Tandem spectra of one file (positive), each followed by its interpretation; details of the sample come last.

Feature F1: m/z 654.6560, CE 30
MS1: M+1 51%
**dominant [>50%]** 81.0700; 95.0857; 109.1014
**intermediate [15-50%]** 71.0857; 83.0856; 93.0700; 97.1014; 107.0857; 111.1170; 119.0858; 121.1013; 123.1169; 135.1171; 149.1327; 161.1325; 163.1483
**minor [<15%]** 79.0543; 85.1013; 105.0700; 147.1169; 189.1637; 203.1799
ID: Ion formula probably C45H84NO+. Estimated probability 0.76. Retention time: 8.8 min.
Assigned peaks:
- 71.0857 = C5H11+
- 79.0543 = C6H7+
- 81.0700 = C6H9+
- 83.0856 = C6H11+
- 85.1013 = C6H13+
- 93.0700 = C7H9+
- 95.0857 = C7H11+
- 97.1014 = C7H13+
- 105.0700 = C8H9+
- 107.0857 = C8H11+
- 109.1014 = C8H13+
- 111.1170 = C8H15+
- 119.0858 = C9H11+
- 123.1169 = C9H15+
- 135.1171 = C10H15+
- 147.1169 = C11H15+
- 149.1327 = C11H17+
- 161.1325 = C12H17+
- 163.1483 = C12H19+
- 189.1637 = C14H21+
- 203.1799 = C15H23+
Candidates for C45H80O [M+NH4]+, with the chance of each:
- CC(=CCO)CCC=C(C)CCC=C(C)CCC=C(C)CCC=C(C)CCC=C(C)CCCC(C)CCCC(C)CCCC(C)C: 0.14
- CCCCCCCCC=CCCCCCCCCCC(C)CCCC(C)C1CCC2C3CC=C4CC(O)CCC4(C)C3CCC12C: 0.12
- something else: 0.74

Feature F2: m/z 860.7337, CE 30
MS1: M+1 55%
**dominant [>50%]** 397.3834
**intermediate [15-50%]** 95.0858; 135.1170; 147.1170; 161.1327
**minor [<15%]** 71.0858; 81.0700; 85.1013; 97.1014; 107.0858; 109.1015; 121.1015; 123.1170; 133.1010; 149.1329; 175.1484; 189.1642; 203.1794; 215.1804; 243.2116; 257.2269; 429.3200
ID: [M+NH4]+ of C53H94O7: CCCCCCCCCCCCCCCCCC(=O)OCC1OC(OC2CCC3(C)C(=CCC4C3CCC3(C)C(C(C)CCC(CC)C(C)C)CCC43)C2)C(O)C(O)C1O, or an isomer much like it. Likely class: Steroids and steroid derivatives. Estimated probability 0.92. Retention time: 8.8 min.
Assigned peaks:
- 71.0858 = C5H11+
- 81.0700 = C6H9+
- 85.1013 = C6H13+
- 95.0858 = C7H11+
- 97.1014 = C7H13+
- 107.0858 = C8H11+
- 109.1015 = C8H13+
- 123.1170 = C9H15+
- 133.1010 = C10H13+
- 135.1170 = C10H15+
- 147.1170 = C11H15+
- 149.1329 = C11H17+
- 161.1327 = C12H17+
- 175.1484 = C13H19+
- 189.1642 = C14H21+
- 203.1794 = C15H23+
- 215.1804 = C16H23+
- 243.2116 = C18H27+
- 257.2269 = C19H29+
- 397.3834 = C29H49+

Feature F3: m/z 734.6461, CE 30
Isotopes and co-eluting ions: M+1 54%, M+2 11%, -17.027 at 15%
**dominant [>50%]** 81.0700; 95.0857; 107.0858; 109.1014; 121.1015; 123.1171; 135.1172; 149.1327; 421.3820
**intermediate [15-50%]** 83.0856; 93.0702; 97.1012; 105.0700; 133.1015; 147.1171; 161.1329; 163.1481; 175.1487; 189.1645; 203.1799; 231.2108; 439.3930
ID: Composition C49H84NO3+; not identified further. Estimated probability 0.97. Retention time: 8.7 min.
Assigned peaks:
- 81.0700 = C6H9+
- 83.0856 = C6H11+
- 93.0702 = C7H9+
- 95.0857 = C7H11+
- 97.1012 = C7H13+
- 105.0700 = C8H9+
- 107.0858 = C8H11+
- 109.1014 = C8H13+
- 123.1171 = C9H15+
- 133.1015 = C10H13+
- 135.1172 = C10H15+
- 147.1171 = C11H15+
- 149.1327 = C11H17+
- 161.1329 = C12H17+
- 163.1481 = C12H19+
- 175.1487 = C13H19+
- 189.1645 = C14H21+
- 203.1799 = C15H23+
- 231.2108 = C17H27+
- 439.3930 = C31H51O+

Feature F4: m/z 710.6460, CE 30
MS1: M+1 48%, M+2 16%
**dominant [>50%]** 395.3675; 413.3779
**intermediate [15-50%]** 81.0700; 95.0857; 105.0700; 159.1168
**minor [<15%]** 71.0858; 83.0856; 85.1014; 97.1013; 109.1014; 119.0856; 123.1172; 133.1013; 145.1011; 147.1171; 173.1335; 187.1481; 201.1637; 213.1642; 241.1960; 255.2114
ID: C47H84NO3+; most likely C47H80O3 as [M+NH4]+. No structure assigned. Likely class: Steroids and steroid derivatives. Estimated probability 0.97. Retention time: 8.6 min.
Assigned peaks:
- 71.0858 = C5H11+
- 81.0700 = C6H9+
- 83.0856 = C6H11+
- 85.1014 = C6H13+
- 95.0857 = C7H11+
- 97.1013 = C7H13+
- 105.0700 = C8H9+
- 109.1014 = C8H13+
- 119.0856 = C9H11+
- 123.1172 = C9H15+
- 133.1013 = C10H13+
- 145.1011 = C11H13+
- 147.1171 = C11H15+
- 159.1168 = C12H15+
- 173.1335 = C13H17+
- 187.1481 = C14H19+
- 201.1637 = C15H21+
- 213.1642 = C16H21+
- 241.1960 = C18H25+
- 255.2114 = C19H27+
- 395.3675 = C29H47+
- 413.3779 = C29H49O+

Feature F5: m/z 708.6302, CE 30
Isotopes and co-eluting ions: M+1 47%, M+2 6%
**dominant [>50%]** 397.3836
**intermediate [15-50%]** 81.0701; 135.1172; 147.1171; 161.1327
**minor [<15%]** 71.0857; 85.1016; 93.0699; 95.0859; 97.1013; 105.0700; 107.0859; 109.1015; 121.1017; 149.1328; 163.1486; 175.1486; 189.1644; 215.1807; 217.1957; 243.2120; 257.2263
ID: C47H82NO3+; most likely C47H78O3 as [M+NH4]+. No structure assigned. Likely class: Steroids and steroid derivatives. Estimated probability 0.98. Retention time: 8.9 min.
Assigned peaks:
- 71.0857 = C5H11+
- 81.0701 = C6H9+
- 85.1016 = C6H13+
- 93.0699 = C7H9+
- 95.0859 = C7H11+
- 97.1013 = C7H13+
- 105.0700 = C8H9+
- 107.0859 = C8H11+
- 109.1015 = C8H13+
- 135.1172 = C10H15+
- 147.1171 = C11H15+
- 149.1328 = C11H17+
- 161.1327 = C12H17+
- 163.1486 = C12H19+
- 175.1486 = C13H19+
- 189.1644 = C14H21+
- 215.1807 = C16H23+
- 217.1957 = C16H25+
- 243.2120 = C18H27+
- 257.2263 = C19H29+
- 397.3836 = C29H49+
Candidates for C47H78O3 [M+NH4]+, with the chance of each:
- CCC=CCC(O)C=CC=CCCCCCCCC(=O)OC1CCC2(C)C(=CCC3C2CCC2(C)C(C(C)CCC(CC)C(C)C)CCC32)C1 (in silico): 0.08
- CCC=CCC=CC=CC(O)CCCCCCCC(=O)OC1CCC2(C)C(=CCC3C2CCC2(C)C(C(C)CCC(CC)C(C)C)CCC32)C1 (in silico): 0.05
- something else: 0.87

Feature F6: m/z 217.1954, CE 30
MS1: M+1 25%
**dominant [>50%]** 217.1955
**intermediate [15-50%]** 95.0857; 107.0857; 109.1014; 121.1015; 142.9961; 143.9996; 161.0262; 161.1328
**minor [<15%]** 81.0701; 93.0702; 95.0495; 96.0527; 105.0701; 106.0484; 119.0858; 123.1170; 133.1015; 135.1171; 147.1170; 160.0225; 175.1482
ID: Composition C16H25+; not identified further. Estimated probability 0.95. Retention time: 9.1 min.
Assigned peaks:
- 81.0701 = C6H9+
- 93.0702 = C7H9+
- 95.0857 = C7H11+
- 105.0701 = C8H9+
- 107.0857 = C8H11+
- 109.1014 = C8H13+
- 119.0858 = C9H11+ (loss of C7H14)
- 123.1170 = C9H15+ (loss of C7H10)
- 133.1015 = C10H13+ (loss of C6H12)
- 135.1171 = C10H15+ (loss of C6H10)
- 147.1170 = C11H15+ (loss of C5H10)
- 161.1328 = C12H17+ (loss of C4H8)
- 175.1482 = C13H19+ (loss of C3H6)
- 217.1955 = C16H25+ precursor

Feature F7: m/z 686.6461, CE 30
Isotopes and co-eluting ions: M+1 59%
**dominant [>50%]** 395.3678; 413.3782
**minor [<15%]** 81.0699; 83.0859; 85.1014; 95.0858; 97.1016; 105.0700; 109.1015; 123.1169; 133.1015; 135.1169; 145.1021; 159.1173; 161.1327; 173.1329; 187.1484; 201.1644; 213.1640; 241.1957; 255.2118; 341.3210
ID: C45H84NO3+; most likely C45H80O3 as [M+NH4]+. No structure assigned. Estimated probability 0.98. Retention time: 9.1 min.
Assigned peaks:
- 81.0699 = C6H9+
- 83.0859 = C6H11+
- 85.1014 = C6H13+
- 95.0858 = C7H11+
- 97.1016 = C7H13+
- 105.0700 = C8H9+
- 109.1015 = C8H13+
- 123.1169 = C9H15+
- 133.1015 = C10H13+
- 135.1169 = C10H15+
- 145.1021 = C11H13+
- 159.1173 = C12H15+
- 161.1327 = C12H17+
- 173.1329 = C13H17+
- 187.1484 = C14H19+
- 201.1644 = C15H21+
- 213.1640 = C16H21+
- 241.1957 = C18H25+
- 255.2118 = C19H27+
- 341.3210 = C25H41+
- 413.3782 = C29H49O+

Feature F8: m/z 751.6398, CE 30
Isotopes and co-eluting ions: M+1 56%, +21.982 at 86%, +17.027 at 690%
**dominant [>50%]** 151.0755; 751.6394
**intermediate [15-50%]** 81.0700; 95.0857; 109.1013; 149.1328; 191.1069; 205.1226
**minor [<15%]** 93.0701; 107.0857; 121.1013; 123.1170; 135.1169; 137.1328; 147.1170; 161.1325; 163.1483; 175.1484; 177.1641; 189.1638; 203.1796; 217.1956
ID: Ion formula probably C53H83O2+. Likely class: Prenol lipids. Estimated probability 0.76. Retention time: 8.7 min.
Assigned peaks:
- 81.0700 = C6H9+
- 93.0701 = C7H9+
- 95.0857 = C7H11+
- 107.0857 = C8H11+
- 109.1013 = C8H13+
- 123.1170 = C9H15+
- 135.1169 = C10H15+
- 137.1328 = C10H17+
- 147.1170 = C11H15+
- 149.1328 = C11H17+
- 151.0755 = C9H11O2+
- 161.1325 = C12H17+
- 163.1483 = C12H19+
- 175.1484 = C13H19+
- 177.1641 = C13H21+
- 189.1638 = C14H21+
- 191.1069 = C12H15O2+
- 203.1796 = C15H23+
- 205.1226 = C13H17O2+
- 217.1956 = C16H25+
- 751.6394 = C53H83O2+ precursor
Candidates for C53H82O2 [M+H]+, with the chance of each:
- plastochromanol 8, CC(C)=CCCC(C)=CCCC(C)=CCCC(C)=CCCC(C)=CCCC(C)=CCCC(C)=CCCC(C)=CCCC1(C)CCc2cc(O)c(C)c(C)c2O1: 0.08
- plastoquinol-9, CC(C)=CCCC(C)=CCCC(C)=CCCC(C)=CCCC(C)=CCCC(C)=CCCC(C)=CCCC(C)=CCCC(C)=CCc1cc(O)c(C)c(C)c1O: 0.08
- something else: 0.84

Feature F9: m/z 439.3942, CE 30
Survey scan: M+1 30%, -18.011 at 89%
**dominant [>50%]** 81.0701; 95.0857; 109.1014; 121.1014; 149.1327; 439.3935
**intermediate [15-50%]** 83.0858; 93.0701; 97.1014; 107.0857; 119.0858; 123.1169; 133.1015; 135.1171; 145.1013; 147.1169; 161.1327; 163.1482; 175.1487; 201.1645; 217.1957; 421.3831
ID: Ion formula probably C31H51O+. Estimated probability 0.82. Retention time: 8.7 min.
Assigned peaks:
- 81.0701 = C6H9+
- 83.0858 = C6H11+
- 93.0701 = C7H9+
- 95.0857 = C7H11+
- 97.1014 = C7H13+
- 107.0857 = C8H11+
- 109.1014 = C8H13+
- 119.0858 = C9H11+
- 123.1169 = C9H15+
- 133.1015 = C10H13+
- 135.1171 = C10H15+
- 145.1013 = C11H13+
- 147.1169 = C11H15+
- 149.1327 = C11H17+
- 161.1327 = C12H17+
- 163.1482 = C12H19+
- 175.1487 = C13H19+
- 201.1645 = C15H21+
- 217.1957 = C16H25+
- 421.3831 = C31H49+ (loss of H2O)
- 439.3935 = C31H51O+ precursor

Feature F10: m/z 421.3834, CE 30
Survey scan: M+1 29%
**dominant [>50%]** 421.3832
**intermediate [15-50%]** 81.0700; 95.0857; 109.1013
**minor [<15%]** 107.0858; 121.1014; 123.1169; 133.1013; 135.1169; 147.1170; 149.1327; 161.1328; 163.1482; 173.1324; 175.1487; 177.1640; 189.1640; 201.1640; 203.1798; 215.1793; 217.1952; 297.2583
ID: Composition C31H49+; not identified further. Estimated probability 0.91. Retention time: 8.7 min.
Assigned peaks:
- 81.0700 = C6H9+
- 95.0857 = C7H11+
- 107.0858 = C8H11+
- 109.1013 = C8H13+
- 123.1169 = C9H15+
- 133.1013 = C10H13+
- 135.1169 = C10H15+
- 147.1170 = C11H15+
- 149.1327 = C11H17+
- 161.1328 = C12H17+
- 163.1482 = C12H19+
- 173.1324 = C13H17+
- 175.1487 = C13H19+
- 177.1640 = C13H21+
- 189.1640 = C14H21+
- 201.1640 = C15H21+
- 203.1798 = C15H23+
- 215.1793 = C16H23+
- 217.1952 = C16H25+
- 297.2583 = C22H33+
- 421.3832 = C31H49+ precursor

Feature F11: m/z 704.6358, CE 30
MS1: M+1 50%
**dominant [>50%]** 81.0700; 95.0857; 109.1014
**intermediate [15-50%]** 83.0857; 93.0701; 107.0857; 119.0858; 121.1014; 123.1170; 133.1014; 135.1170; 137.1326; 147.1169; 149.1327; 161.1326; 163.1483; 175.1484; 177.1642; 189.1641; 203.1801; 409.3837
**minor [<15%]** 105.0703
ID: C48H82NO2+; most likely C48H78O2 as [M+NH4]+. No structure assigned. Estimated probability 0.91. Retention time: 9.0 min.
Assigned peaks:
- 81.0700 = C6H9+
- 83.0857 = C6H11+
- 93.0701 = C7H9+
- 95.0857 = C7H11+
- 105.0703 = C8H9+
- 107.0857 = C8H11+
- 109.1014 = C8H13+
- 119.0858 = C9H11+
- 123.1170 = C9H15+
- 133.1014 = C10H13+
- 135.1170 = C10H15+
- 137.1326 = C10H17+
- 147.1169 = C11H15+
- 149.1327 = C11H17+
- 161.1326 = C12H17+
- 163.1483 = C12H19+
- 175.1484 = C13H19+
- 177.1642 = C13H21+
- 189.1641 = C14H21+
- 203.1801 = C15H23+
- 409.3837 = C30H49+
Candidates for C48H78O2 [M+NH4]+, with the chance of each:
- CCC=CCC=CCC=CCCCCCCCC(=O)OC1CCC23CC24CCC2(C)C(C(C)CCC=C(C)C)CCC2(C)C4CCC3C1(C)C: 0.10
- C=C(C)C1CCC2(C)CCC3(C)C(CCC4C5(C)CCC(OC(=O)CCCCCCCC=CCC=CCC=CCC)C(C)(C)C5CCC43C)C12: 0.10
- CCC=CCC=CCC=CCCCCCCCC(=O)OC1CCC2(C)C3=C(CCC2C1(C)C)C1(C)CCC(C(C)CCC=C(C)C)C1(C)CC3: 0.08
- something else: 0.72

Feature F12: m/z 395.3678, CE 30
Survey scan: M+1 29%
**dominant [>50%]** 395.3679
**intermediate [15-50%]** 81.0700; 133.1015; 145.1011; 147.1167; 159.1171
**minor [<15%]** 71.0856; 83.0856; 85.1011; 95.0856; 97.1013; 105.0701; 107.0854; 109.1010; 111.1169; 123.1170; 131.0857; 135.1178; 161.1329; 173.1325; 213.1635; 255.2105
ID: Composition C29H47+; not identified further. Likely class: Steroids and steroid derivatives. Estimated probability 0.99. Retention time: 8.6 min.
Assigned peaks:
- 71.0856 = C5H11+
- 81.0700 = C6H9+
- 83.0856 = C6H11+
- 85.1011 = C6H13+
- 95.0856 = C7H11+
- 97.1013 = C7H13+
- 105.0701 = C8H9+
- 107.0854 = C8H11+
- 109.1010 = C8H13+
- 111.1169 = C8H15+
- 123.1170 = C9H15+
- 131.0857 = C10H11+
- 133.1015 = C10H13+
- 135.1178 = C10H15+
- 145.1011 = C11H13+
- 147.1167 = C11H15+
- 159.1171 = C12H15+
- 161.1329 = C12H17+
- 173.1325 = C13H17+
- 213.1635 = C16H21+
- 255.2105 = C19H27+
- 395.3679 = C29H47+ precursor

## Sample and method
Species: Arabidopsis thaliana
Acquired on: Thermo Q Exactive HF hybrid Orbitrap
Sample: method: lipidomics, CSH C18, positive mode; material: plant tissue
Dataset: Arabidopsis Nit1 knockout metabolomics
